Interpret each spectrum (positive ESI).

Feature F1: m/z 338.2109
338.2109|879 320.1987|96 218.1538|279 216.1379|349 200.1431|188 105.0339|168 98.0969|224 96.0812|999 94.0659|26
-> lobeline, C22H27NO2, [M+H]+, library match (level 2). SMILES CN1C(CC(=O)c2ccccc2)CCCC1CC(O)c1ccccc1. (Organic oxygen compounds / Organooxygen compounds). It comes off at 17.4 min.

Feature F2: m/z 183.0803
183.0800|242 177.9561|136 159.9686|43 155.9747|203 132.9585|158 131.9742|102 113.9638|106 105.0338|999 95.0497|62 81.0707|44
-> C13H10O, seen as [M+H]+; assigned to Benzophenone, O=C(c1ccccc1)c1ccccc1. Class: Benzene and substituted derivatives. It comes off at 26.8 min.
Possible structures for C13H10O [M+H]+ (probability): Benzophenone, O=C(c1ccccc1)c1ccccc1 0.93 | something else 0.07

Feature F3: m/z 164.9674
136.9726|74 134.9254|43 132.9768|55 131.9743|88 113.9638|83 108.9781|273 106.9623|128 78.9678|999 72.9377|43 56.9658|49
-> The ion is C4H5O3S2+. This ion alone may not settle the call. It comes off at 30.5 min.

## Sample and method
Instrument: Q Exactive
Run type: pooled QC
Method: iterative inclusion list acquisition
Study: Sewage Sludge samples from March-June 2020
